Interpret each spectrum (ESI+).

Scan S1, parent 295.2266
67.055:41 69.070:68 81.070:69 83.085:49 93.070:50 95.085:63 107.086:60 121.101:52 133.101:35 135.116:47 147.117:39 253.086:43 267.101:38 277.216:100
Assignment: Ion formula C18H31O3+; adduct and structure open. Estimated probability 1.00. Retention time: 3.5 min.
Assigned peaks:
m/z 67.055 C5H7+
m/z 69.070 C5H9+
m/z 81.070 C6H9+
m/z 83.085 C6H11+
m/z 93.070 C7H9+
m/z 95.085 C7H11+
m/z 107.086 C8H11+
m/z 121.101 C9H13+
m/z 133.101 C10H13+
m/z 135.116 C10H15+
m/z 147.117 C11H15+
m/z 277.216 C18H29O2+ (loss of H2O)

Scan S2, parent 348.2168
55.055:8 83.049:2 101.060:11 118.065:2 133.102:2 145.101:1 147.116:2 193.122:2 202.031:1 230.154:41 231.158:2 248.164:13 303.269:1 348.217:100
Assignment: Ion formula probably C20H30NO4+. Estimated probability 0.89. Retention time: 3.5 min.
Assigned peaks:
m/z 55.055 C4H7+
m/z 83.049 C5H7O+
m/z 101.060 C5H9O2+
m/z 118.065 C8H8N+
m/z 133.102 C10H13+
m/z 193.122 C12H17O2+
m/z 230.154 C15H20NO+
m/z 248.164 C15H22NO2+
m/z 348.217 C20H30NO4+ precursor

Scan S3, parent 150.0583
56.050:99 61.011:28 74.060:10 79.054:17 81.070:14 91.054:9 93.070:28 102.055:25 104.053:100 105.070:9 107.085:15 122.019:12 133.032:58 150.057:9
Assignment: [M+H]+ of C5H11NO2S: Methionine, CSCCC(N)C(=O)O. Class: Carboxylic acids and derivatives. Estimated probability 0.98. Retention time: 3.5 min.
Assigned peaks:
m/z 56.050 C3H6N+ (loss of C2H6O2S)
m/z 61.011 C2H5S+ (loss of C3H7NO2)
m/z 74.060 C3H8NO+ (loss of C2H4OS)
m/z 102.055 C4H8NO2+ (loss of CH4S)
m/z 104.053 C4H10NS+ (loss of CH2O2)
m/z 133.032 C5H9O2S+ (loss of NH3)
m/z 150.057 C5H12NO2S+ precursor
Structure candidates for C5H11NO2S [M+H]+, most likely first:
Methionine, CSCCC(N)C(=O)O: 98%
something else: 2%

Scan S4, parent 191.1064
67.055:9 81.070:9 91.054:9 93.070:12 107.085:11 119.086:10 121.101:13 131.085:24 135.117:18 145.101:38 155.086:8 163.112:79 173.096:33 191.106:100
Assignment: Ion formula C12H15O2+; adduct and structure open. Estimated probability 1.00. Retention time: 3.5 min.
Assigned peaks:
m/z 67.055 C5H7+
m/z 81.070 C6H9+
m/z 91.054 C7H7+
m/z 93.070 C7H9+ (loss of C5H6O2)
m/z 107.085 C8H11+ (loss of C4H4O2)
m/z 119.086 C9H11+ (loss of C3H4O2)
m/z 121.101 C9H13+ (loss of C3H2O2)
m/z 131.085 C10H11+ (loss of C2H4O2)
m/z 135.117 C10H15+ (loss of C2O2)
m/z 145.101 C11H13+ (loss of CH2O2)
m/z 155.086 C12H11+ (loss of 2 H2O)
m/z 163.112 C11H15O+ (loss of CO)
m/z 173.096 C12H13O+ (loss of H2O)
m/z 191.106 C12H15O2+ precursor

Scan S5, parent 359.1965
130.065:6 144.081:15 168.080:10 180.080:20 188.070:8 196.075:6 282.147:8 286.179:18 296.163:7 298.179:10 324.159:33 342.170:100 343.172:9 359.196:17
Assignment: Likely formula C20H26N2O4 ([M+H]+, ion C20H27N2O4+). Estimated probability 0.90. Retention time: 3.5 min.
Assigned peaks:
m/z 130.065 C9H8N+
m/z 144.081 C10H10N+
m/z 168.080 C12H10N+
m/z 180.080 C13H10N+
m/z 188.070 C11H10NO2+
m/z 196.075 C13H10NO+
m/z 286.179 C18H24NO2+ (loss of C2H3NO2)
m/z 296.163 C19H22NO2+ (loss of CH5NO2)
m/z 298.179 C19H24NO2+ (loss of CH3NO2)
m/z 324.159 C20H22NO3+ (loss of H2O + NH3)
m/z 342.170 C20H24NO4+ (loss of NH3)
m/z 359.196 C20H27N2O4+ precursor
Structure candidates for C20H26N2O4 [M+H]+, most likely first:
O=C(O)CCCCCCCC1NC(C(=O)O)Cc2c1[nH]c1ccccc21 (in silico): 17%
something else: 83%

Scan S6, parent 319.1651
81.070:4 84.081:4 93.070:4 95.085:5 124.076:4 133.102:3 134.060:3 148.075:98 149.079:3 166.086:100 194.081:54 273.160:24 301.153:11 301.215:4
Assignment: Likely formula C17H22N2O4 ([M+H]+, ion C17H23N2O4+). Estimated probability 0.94. Retention time: 3.5 min.
Assigned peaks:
m/z 95.085 C7H11+
m/z 124.076 C7H10NO+
m/z 148.075 C9H10NO+
m/z 166.086 C9H12NO2+
m/z 194.081 C10H12NO3+
m/z 273.160 C16H21N2O2+ (loss of CH2O2)
m/z 301.153 C17H21N2O3+ (loss of H2O)

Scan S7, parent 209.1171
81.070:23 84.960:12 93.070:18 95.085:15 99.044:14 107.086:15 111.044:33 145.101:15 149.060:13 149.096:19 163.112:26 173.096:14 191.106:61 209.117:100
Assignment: Ion formula C12H17O3+; adduct and structure open. Estimated probability 1.00. Retention time: 3.5 min.
Assigned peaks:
m/z 81.070 C6H9+
m/z 93.070 C7H9+
m/z 95.085 C7H11+
m/z 99.044 C5H7O2+
m/z 107.086 C8H11+
m/z 111.044 C6H7O2+ (loss of C6H10O)
m/z 145.101 C11H13+ (loss of CH2O2 + H2O)
m/z 149.060 C9H9O2+ (loss of C3H8O)
m/z 149.096 C10H13O+ (loss of C2H4O2)
m/z 163.112 C11H15O+ (loss of CH2O2)
m/z 173.096 C12H13O+ (loss of 2 H2O)
m/z 191.106 C12H15O2+ (loss of H2O)
m/z 209.117 C12H17O3+ precursor

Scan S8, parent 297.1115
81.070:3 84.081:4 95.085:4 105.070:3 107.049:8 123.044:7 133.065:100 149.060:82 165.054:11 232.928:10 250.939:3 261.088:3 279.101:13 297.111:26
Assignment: Level 3: related to the [M+H-H2O]+ ion of Enterolactone, O=C1OCC(Cc2cccc(O)c2)C1Cc1cccc(O)c1, with +O (+15.9949 Da). That gives C18H17O4+. The scaffold is a hypothesis. Retention time: 3.6 min.
Assigned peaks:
m/z 81.070 C6H9+
m/z 95.085 C7H11+
m/z 105.070 C8H9+
m/z 107.049 C7H7O+
m/z 123.044 C7H7O2+
m/z 133.065 C9H9O+
m/z 149.060 C9H9O2+
m/z 165.054 C9H9O3+
m/z 279.101 C18H15O3+ (loss of H2O)
m/z 297.111 C18H17O4+ precursor

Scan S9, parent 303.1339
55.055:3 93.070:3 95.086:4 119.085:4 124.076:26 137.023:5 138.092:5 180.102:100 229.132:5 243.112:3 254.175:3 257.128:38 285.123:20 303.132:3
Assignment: Likely formula C16H18N2O4 ([M+H]+, ion C16H19N2O4+). Estimated probability 0.90. Retention time: 3.6 min.
Assigned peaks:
m/z 95.086 C7H11+
m/z 119.085 C9H11+
m/z 124.076 C7H10NO+
m/z 137.023 C7H5O3+
m/z 138.092 C8H12NO+
m/z 180.102 C10H14NO2+
m/z 229.132 C14H17N2O+ (loss of C2H2O3)
m/z 257.128 C15H17N2O2+ (loss of CH2O2)
m/z 285.123 C16H17N2O3+ (loss of H2O)
m/z 303.132 C16H19N2O4+ precursor
Structure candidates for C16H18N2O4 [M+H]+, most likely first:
C=CC1=C(C)C(=CC2=C(C)C(CCC(=O)O)C(=O)N2)NC1=O: 17%
something else: 83%

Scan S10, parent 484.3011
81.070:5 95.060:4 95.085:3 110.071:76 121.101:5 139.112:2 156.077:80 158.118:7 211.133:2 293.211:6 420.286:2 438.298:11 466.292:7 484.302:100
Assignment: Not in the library, but it fragments like a known compound (CCCCCCCCCCCC(=O)NC(Cc1c[nH]cn1)C(=O)O) offset by +146.0579 = +C6H10O4. Likely C24H41N3O7, observed as [M+H]+. The scaffold is a hypothesis. Retention time: 3.6 min.
Assigned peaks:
m/z 81.070 C6H9+
m/z 95.060 C5H7N2+
m/z 95.085 C7H11+
m/z 110.071 C5H8N3+
m/z 156.077 C6H10N3O2+
m/z 438.298 C23H40N3O5+ (loss of CH2O2)
m/z 466.292 C24H40N3O6+ (loss of H2O)
m/z 484.302 C24H42N3O7+ precursor

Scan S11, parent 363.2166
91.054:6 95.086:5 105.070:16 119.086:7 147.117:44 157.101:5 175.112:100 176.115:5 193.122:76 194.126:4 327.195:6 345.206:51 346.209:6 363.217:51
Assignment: Ion formula C21H31O5+; adduct and structure open. Estimated probability 1.00. Retention time: 3.6 min.
Assigned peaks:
m/z 91.054 C7H7+
m/z 95.086 C7H11+
m/z 105.070 C8H9+
m/z 119.086 C9H11+
m/z 147.117 C11H15+
m/z 157.101 C12H13+
m/z 175.112 C12H15O+
m/z 193.122 C12H17O2+
m/z 327.195 C21H27O3+ (loss of 2 H2O)
m/z 345.206 C21H29O4+ (loss of H2O)
m/z 363.217 C21H31O5+ precursor

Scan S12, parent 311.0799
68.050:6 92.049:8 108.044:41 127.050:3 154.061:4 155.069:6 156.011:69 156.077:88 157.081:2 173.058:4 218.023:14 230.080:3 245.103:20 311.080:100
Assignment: [M+H]+ of Sulfadimethoxine (C12H14N4O4S); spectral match. O(C)c1cc(NS(=O)(=O)c2ccc(N)cc2)nc(OC)n1 The spectrum does not separate it from Sulfadoxine (COc1ncnc(NS(=O)(=O)c2ccc(N)cc2)c1OC). Belongs to Benzenoids / Benzene and substituted derivatives. Retention time: 3.6 min.
Assigned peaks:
m/z 92.049 C6H6N+
m/z 108.044 C6H6NO+
m/z 127.050 C5H7N2O2+
m/z 154.061 C6H8N3O2+
m/z 156.011 C6H6NO2S+
m/z 156.077 C6H10N3O2+
m/z 218.023 C6H8N3O4S+ (loss of C6H7N)
m/z 245.103 C12H13N4O2+ (loss of H2O2S)
m/z 311.080 C12H15N4O4S+ precursor

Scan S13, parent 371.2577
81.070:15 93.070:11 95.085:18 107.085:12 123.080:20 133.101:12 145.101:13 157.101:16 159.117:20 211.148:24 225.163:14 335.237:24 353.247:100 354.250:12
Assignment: Ion formula C24H35O3+; adduct and structure open. Class: Steroids and steroid derivatives. Estimated probability 1.00. Retention time: 3.7 min.
Assigned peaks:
m/z 81.070 C6H9+
m/z 93.070 C7H9+
m/z 95.085 C7H11+
m/z 107.085 C8H11+
m/z 123.080 C8H11O+
m/z 133.101 C10H13+
m/z 145.101 C11H13+
m/z 157.101 C12H13+
m/z 159.117 C12H15+
m/z 211.148 C16H19+
m/z 225.163 C17H21+
m/z 335.237 C24H31O+ (loss of 2 H2O)
m/z 353.247 C24H33O2+ (loss of H2O)

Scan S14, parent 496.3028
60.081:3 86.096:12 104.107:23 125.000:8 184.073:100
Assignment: [M+H]+ of PC 15:0, C23H46NO8P. Estimated probability 0.95. Retention time: 3.7 min.
Assigned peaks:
m/z 86.096 C5H12N+
m/z 104.107 C5H14NO+
m/z 125.000 C2H6O4P+
m/z 184.073 C5H15NO4P+

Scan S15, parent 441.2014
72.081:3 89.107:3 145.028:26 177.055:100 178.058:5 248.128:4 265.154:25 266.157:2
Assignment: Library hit: Diferuloyl putrescine; C24H28N2O6; [M+H]+; COc1cc(C=CC(=O)NCCCCNC(=O)C=Cc2ccc(O)c(OC)c2)ccc1O. Belongs to Phenols. Retention time: 3.7 min.
Assigned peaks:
m/z 145.028 C9H5O2+
m/z 177.055 C10H9O3+ feruloyl acylium
m/z 248.128 C14H18NO3+ (piece *CCCCNC(=O)C=Cc1ccc(O)c(OC)c1)
m/z 265.154 C14H21N2O3+ (piece *NCCCCNC(=O)C=Cc1ccc(O)c(OC)c1)

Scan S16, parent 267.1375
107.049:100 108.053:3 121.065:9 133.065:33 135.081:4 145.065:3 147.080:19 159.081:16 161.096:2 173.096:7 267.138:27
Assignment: Ion formula C18H19O2+; adduct and structure open. Estimated probability 1.00. Retention time: 3.7 min.
Assigned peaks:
m/z 107.049 C7H7O+
m/z 121.065 C8H9O+
m/z 133.065 C9H9O+
m/z 135.081 C9H11O+
m/z 147.080 C10H11O+
m/z 159.081 C11H11O+
m/z 173.096 C12H13O+ (loss of C6H6O)
m/z 267.138 C18H19O2+ precursor

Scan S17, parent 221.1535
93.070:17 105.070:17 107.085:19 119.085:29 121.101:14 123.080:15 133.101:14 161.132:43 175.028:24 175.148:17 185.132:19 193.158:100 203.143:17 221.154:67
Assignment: Ion formula C14H21O2+; adduct and structure open. Estimated probability 1.00. Retention time: 3.7 min.
Assigned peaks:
m/z 93.070 C7H9+
m/z 105.070 C8H9+
m/z 107.085 C8H11+
m/z 119.085 C9H11+
m/z 121.101 C9H13+
m/z 123.080 C8H11O+ (loss of C6H10O)
m/z 133.101 C10H13+ (loss of C4H8O2)
m/z 161.132 C12H17+ (loss of C2H4O2)
m/z 175.148 C13H19+ (loss of CH2O2)
m/z 185.132 C14H17+ (loss of 2 H2O)
m/z 193.158 C13H21O+ (loss of CO)
m/z 203.143 C14H19O+ (loss of H2O)
m/z 221.154 C14H21O2+ precursor

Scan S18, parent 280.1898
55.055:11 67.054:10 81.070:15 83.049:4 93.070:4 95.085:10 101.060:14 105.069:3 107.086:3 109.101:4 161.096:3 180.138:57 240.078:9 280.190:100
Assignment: Ion formula probably C16H26NO3+. Estimated probability 0.78. Retention time: 3.8 min.
Assigned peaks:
m/z 55.055 C4H7+
m/z 67.054 C5H7+
m/z 81.070 C6H9+
m/z 83.049 C5H7O+
m/z 93.070 C7H9+
m/z 95.085 C7H11+
m/z 101.060 C5H9O2+
m/z 105.069 C8H9+
m/z 107.086 C8H11+
m/z 109.101 C8H13+
m/z 161.096 C11H13O+
m/z 180.138 C11H18NO+
m/z 280.190 C16H26NO3+ precursor

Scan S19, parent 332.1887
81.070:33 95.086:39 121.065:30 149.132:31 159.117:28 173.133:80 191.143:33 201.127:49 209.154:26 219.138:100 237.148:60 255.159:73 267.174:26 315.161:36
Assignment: Ion formula C16H30NO4S+; adduct and structure open. Estimated probability 0.90. Retention time: 3.8 min.
Assigned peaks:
m/z 81.070 C6H9+
m/z 95.086 C7H11+
m/z 121.065 C8H9O+
m/z 149.132 C11H17+
m/z 159.117 C12H15+
m/z 173.133 C13H17+
m/z 191.143 C13H19O+
m/z 201.127 C14H17O+
m/z 209.154 C13H21O2+
m/z 219.138 C14H19O2+
m/z 237.148 C14H21O3+ (loss of C2H9NOS)
m/z 255.159 C14H23O4+ (loss of C2H7NS)
m/z 315.161 C16H27O4S+ (loss of NH3)

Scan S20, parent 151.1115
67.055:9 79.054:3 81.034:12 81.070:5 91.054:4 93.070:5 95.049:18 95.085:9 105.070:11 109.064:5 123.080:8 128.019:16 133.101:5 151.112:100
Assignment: Ion formula C10H15O+; adduct and structure open. Estimated probability 1.00. Retention time: 3.8 min.
Assigned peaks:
m/z 67.055 C5H7+ (loss of C5H8O)
m/z 79.054 C6H7+ (loss of C4H8O)
m/z 81.034 C5H5O+ (loss of C5H10)
m/z 81.070 C6H9+ (loss of C4H6O)
m/z 91.054 C7H7+ (loss of C3H8O)
m/z 93.070 C7H9+ (loss of C3H6O)
m/z 95.049 C6H7O+ (loss of C4H8)
m/z 95.085 C7H11+ (loss of C3H4O)
m/z 105.070 C8H9+ (loss of C2H6O)
m/z 109.064 C7H9O+ (loss of C3H6)
m/z 123.080 C8H11O+ (loss of C2H4)
m/z 133.101 C10H13+ (loss of H2O)
m/z 151.112 C10H15O+ precursor
Structure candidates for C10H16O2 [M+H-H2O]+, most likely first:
(5-pentylfuran-2-yl)methanol, CCCCCc1ccc(CO)o1: 5%
Jasmine lactone, CCC=CCC1CCCC(=O)O1: 5%
4,5-Epoxy-(E)-2-decenal, CCCCCC1OC1C=CC=O: 3%
something else: 87%

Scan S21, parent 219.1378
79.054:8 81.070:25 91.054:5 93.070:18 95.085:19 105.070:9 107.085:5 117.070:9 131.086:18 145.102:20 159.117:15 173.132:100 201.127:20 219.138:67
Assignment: Ion formula C14H19O2+; adduct and structure open. Estimated probability 1.00. Retention time: 3.9 min.
Assigned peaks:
m/z 79.054 C6H7+
m/z 81.070 C6H9+
m/z 91.054 C7H7+
m/z 93.070 C7H9+
m/z 95.085 C7H11+
m/z 105.070 C8H9+
m/z 107.085 C8H11+
m/z 117.070 C9H9+
m/z 131.086 C10H11+ (loss of C4H8O2)
m/z 145.102 C11H13+ (loss of C3H6O2)
m/z 159.117 C12H15+ (loss of C2H4O2)
m/z 173.132 C13H17+ (loss of CH2O2)
m/z 201.127 C14H17O+ (loss of H2O)
m/z 219.138 C14H19O2+ precursor

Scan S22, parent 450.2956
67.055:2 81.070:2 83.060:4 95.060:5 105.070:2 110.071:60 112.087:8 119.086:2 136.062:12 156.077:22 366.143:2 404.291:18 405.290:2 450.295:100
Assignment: Likely formula C24H39N3O5 ([M+H]+, ion C24H40N3O5+). Class: Carboxylic acids and derivatives. Estimated probability 0.76. Retention time: 3.9 min.
Assigned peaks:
m/z 83.060 C4H7N2+
m/z 95.060 C5H7N2+
m/z 110.071 C5H8N3+
m/z 112.087 C5H10N3+
m/z 156.077 C6H10N3O2+
m/z 404.291 C23H38N3O3+ (loss of CH2O2)
m/z 450.295 C24H40N3O5+ precursor

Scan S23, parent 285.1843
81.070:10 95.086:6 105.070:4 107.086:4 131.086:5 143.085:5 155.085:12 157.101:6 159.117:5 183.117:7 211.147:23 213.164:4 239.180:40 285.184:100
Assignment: Ion formula C19H25O2+; adduct and structure open. Estimated probability 1.00. Retention time: 3.9 min.
Assigned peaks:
m/z 81.070 C6H9+
m/z 95.086 C7H11+
m/z 105.070 C8H9+
m/z 107.086 C8H11+
m/z 131.086 C10H11+
m/z 143.085 C11H11+
m/z 155.085 C12H11+
m/z 157.101 C12H13+
m/z 159.117 C12H15+
m/z 183.117 C14H15+
m/z 211.147 C16H19+ (loss of C3H6O2)
m/z 213.164 C16H21+ (loss of C3H4O2)
m/z 239.180 C18H23+ (loss of CH2O2)
m/z 285.184 C19H25O2+ precursor

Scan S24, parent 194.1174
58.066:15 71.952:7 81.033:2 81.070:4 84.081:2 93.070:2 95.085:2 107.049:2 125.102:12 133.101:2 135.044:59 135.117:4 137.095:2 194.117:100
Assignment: Ion formula C11H16NO2+; adduct and structure open. Estimated probability 1.00. Retention time: 3.9 min.
Assigned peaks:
m/z 58.066 C3H8N+
m/z 81.070 C6H9+
m/z 135.044 C8H7O2+ (loss of C3H9N)
m/z 135.117 C10H15+ (loss of CHNO2)
m/z 194.117 C11H16NO2+ precursor
Structure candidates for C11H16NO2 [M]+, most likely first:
(4-carboxyphenyl)methyl-trimethylazanium, C[N+](C)(C)Cc1ccc(C(=O)O)cc1: 30%
something else: 70%

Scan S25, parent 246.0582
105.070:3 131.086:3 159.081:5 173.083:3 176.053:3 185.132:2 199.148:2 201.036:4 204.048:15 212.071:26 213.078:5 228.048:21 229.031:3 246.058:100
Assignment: Likely formula C13H11NO2S ([M+H]+, ion C13H12NO2S+). Estimated probability 0.97. Retention time: 3.9 min.
Assigned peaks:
m/z 105.070 C8H9+
m/z 131.086 C10H11+
m/z 159.081 C11H11O+ (loss of C2HNOS)
m/z 173.083 C11H11NO+•
m/z 176.053 C10H10NS+ (loss of C3H2O2)
m/z 201.036 C12H9OS+ (loss of CH3NO)
m/z 204.048 C11H10NOS+ (loss of C2H2O)
m/z 212.071 C13H10NO2+ (loss of H2S)
m/z 213.078 C13H11NO2+•
m/z 228.048 C13H10NOS+ (loss of H2O)
m/z 229.031 C13H9O2S+ (loss of NH3)
m/z 246.058 C13H12NO2S+ precursor

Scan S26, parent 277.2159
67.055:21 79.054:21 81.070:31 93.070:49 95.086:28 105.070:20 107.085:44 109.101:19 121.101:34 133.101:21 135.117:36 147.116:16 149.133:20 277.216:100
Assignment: Ion formula C18H29O2+; adduct and structure open. Estimated probability 1.00. Retention time: 4.0 min.
Assigned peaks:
m/z 67.055 C5H7+
m/z 79.054 C6H7+
m/z 81.070 C6H9+
m/z 93.070 C7H9+
m/z 95.086 C7H11+
m/z 105.070 C8H9+
m/z 107.085 C8H11+
m/z 109.101 C8H13+
m/z 121.101 C9H13+
m/z 133.101 C10H13+
m/z 135.117 C10H15+
m/z 147.116 C11H15+
m/z 149.133 C11H17+
m/z 277.216 C18H29O2+ precursor

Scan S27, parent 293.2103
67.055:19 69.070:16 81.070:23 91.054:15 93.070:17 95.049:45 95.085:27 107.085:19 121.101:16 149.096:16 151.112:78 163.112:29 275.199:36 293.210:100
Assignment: Ion formula C18H29O3+; adduct and structure open. Estimated probability 1.00. Retention time: 4.0 min.
Assigned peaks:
m/z 67.055 C5H7+
m/z 69.070 C5H9+
m/z 81.070 C6H9+
m/z 91.054 C7H7+
m/z 93.070 C7H9+
m/z 95.049 C6H7O+
m/z 95.085 C7H11+
m/z 107.085 C8H11+
m/z 121.101 C9H13+
m/z 149.096 C10H13O+
m/z 151.112 C10H15O+
m/z 163.112 C11H15O+
m/z 293.210 C18H29O3+ precursor

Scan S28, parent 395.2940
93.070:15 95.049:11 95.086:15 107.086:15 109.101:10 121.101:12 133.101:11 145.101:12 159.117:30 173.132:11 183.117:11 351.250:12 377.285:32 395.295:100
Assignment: Ion formula C27H39O2+; adduct and structure open. Estimated probability 0.93. Retention time: 4.0 min.
Assigned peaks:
m/z 93.070 C7H9+
m/z 95.049 C6H7O+
m/z 95.086 C7H11+
m/z 107.086 C8H11+
m/z 109.101 C8H13+
m/z 121.101 C9H13+
m/z 133.101 C10H13+
m/z 145.101 C11H13+
m/z 159.117 C12H15+
m/z 173.132 C13H17+
m/z 183.117 C14H15+
m/z 377.285 C27H37O+ (loss of H2O)
m/z 395.295 C27H39O2+ precursor

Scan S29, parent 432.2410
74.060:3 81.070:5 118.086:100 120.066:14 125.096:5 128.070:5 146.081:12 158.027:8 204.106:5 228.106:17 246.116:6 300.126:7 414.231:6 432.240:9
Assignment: Level 4: C21H37NO6S | [M+H]+. Retention time: 4.0 min.
Assigned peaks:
m/z 81.070 C6H9+
m/z 118.086 C5H12NO2+
m/z 120.066 C4H10NO3+
m/z 125.096 C8H13O+
m/z 128.070 C6H10NO2+
m/z 146.081 C6H12NO3+
m/z 158.027 C6H8NO2S+
m/z 204.106 C9H18NO2S+
m/z 228.106 C11H18NO2S+
m/z 246.116 C11H20NO3S+
m/z 300.126 C14H22NO4S+
m/z 414.231 C21H36NO5S+ (loss of H2O)
m/z 432.240 C21H38NO6S+ precursor

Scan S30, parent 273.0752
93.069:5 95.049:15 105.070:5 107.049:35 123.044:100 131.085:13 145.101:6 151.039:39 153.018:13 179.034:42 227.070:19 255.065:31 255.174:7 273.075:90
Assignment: Likely formula C15H12O5 ([M+H]+, ion C15H13O5+). Class: Isoflavonoids. Estimated probability 0.97. Retention time: 4.0 min.
Assigned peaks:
m/z 93.069 C7H9+
m/z 95.049 C6H7O+
m/z 105.070 C8H9+
m/z 107.049 C7H7O+
m/z 123.044 C7H7O2+
m/z 151.039 C8H7O3+
m/z 153.018 C7H5O4+
m/z 179.034 C9H7O4+ (loss of C6H6O)
m/z 227.070 C14H11O3+ (loss of CH2O2)
m/z 255.065 C15H11O4+ (loss of H2O)
m/z 273.075 C15H13O5+ precursor
Structure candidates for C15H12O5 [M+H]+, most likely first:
BIDD:ER0071, O=C1c2c(O)cc(O)cc2OCC1c1ccc(O)cc1: 52%
6-Hydroxydihydrodaidzein, O=C1c2cc(O)c(O)cc2OCC1c1ccc(O)cc1: 18%
8-Hydroxydihydrodaidzein, O=C1c2ccc(O)c(O)c2OCC1c1ccc(O)cc1: 5%
7,8-dihydroxy-3-(4-hydroxyphenyl)-3,4-dihydrochromen-2-one, O=C1Oc2c(ccc(O)c2O)CC1c1ccc(O)cc1: 4%
something else: 21%

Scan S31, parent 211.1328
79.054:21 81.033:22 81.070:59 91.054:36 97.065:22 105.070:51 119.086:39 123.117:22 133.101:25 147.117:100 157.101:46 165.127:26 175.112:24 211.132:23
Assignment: Ion formula C12H19O3+; adduct and structure open. Estimated probability 1.00. Retention time: 4.0 min.
Assigned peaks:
m/z 79.054 C6H7+
m/z 81.033 C5H5O+
m/z 81.070 C6H9+
m/z 91.054 C7H7+
m/z 97.065 C6H9O+
m/z 105.070 C8H9+
m/z 119.086 C9H11+ (loss of C3H8O3)
m/z 123.117 C9H15+ (loss of C3H4O3)
m/z 133.101 C10H13+ (loss of C2H6O3)
m/z 147.117 C11H15+ (loss of CH2O2 + H2O)
m/z 157.101 C12H13+ (loss of 3 H2O)
m/z 165.127 C11H17O+ (loss of CH2O2)
m/z 175.112 C12H15O+ (loss of 2 H2O)
m/z 211.132 C12H19O3+ precursor

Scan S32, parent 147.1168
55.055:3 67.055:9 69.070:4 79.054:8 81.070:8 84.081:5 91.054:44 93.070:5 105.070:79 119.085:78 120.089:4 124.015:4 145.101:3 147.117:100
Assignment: Ion formula C11H15+; adduct and structure open. Estimated probability 1.00. Retention time: 4.0 min.
Assigned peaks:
m/z 67.055 C5H7+ (loss of C6H8)
m/z 69.070 C5H9+ (loss of C6H6)
m/z 79.054 C6H7+ (loss of C5H8)
m/z 81.070 C6H9+ (loss of C5H6)
m/z 91.054 C7H7+ (loss of C4H8)
m/z 93.070 C7H9+ (loss of C4H6)
m/z 105.070 C8H9+ (loss of C3H6)
m/z 119.085 C9H11+ (loss of C2H4)
m/z 147.117 C11H15+ precursor

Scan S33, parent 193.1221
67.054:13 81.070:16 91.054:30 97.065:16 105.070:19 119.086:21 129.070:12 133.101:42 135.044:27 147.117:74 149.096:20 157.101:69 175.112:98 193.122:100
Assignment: Ion formula C12H17O2+; adduct and structure open. Estimated probability 1.00. Retention time: 4.0 min.
Assigned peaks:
m/z 67.054 C5H7+
m/z 81.070 C6H9+
m/z 91.054 C7H7+
m/z 97.065 C6H9O+ (loss of C6H8O)
m/z 105.070 C8H9+ (loss of C4H8O2)
m/z 119.086 C9H11+ (loss of C3H6O2)
m/z 129.070 C10H9+ (loss of C2H8O2)
m/z 133.101 C10H13+ (loss of C2H4O2)
m/z 135.044 C8H7O2+ (loss of C4H10)
m/z 147.117 C11H15+ (loss of CH2O2)
m/z 149.096 C10H13O+ (loss of C2H4O)
m/z 157.101 C12H13+ (loss of 2 H2O)
m/z 175.112 C12H15O+ (loss of H2O)
m/z 193.122 C12H17O2+ precursor

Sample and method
Organism: Mus musculus
Acquired on: Q Exactive
This injection: latitude and longitude as deposited: 42.06 N, 87.67 W; time: post stress; sleep: ad libitum; treatment: MV; extract: methanol-water (1:1); strain: C57BL/6N; material: stool; method: C18 reverse phase, positive mode, Q Exactive
Study: ONR Primary - Stool
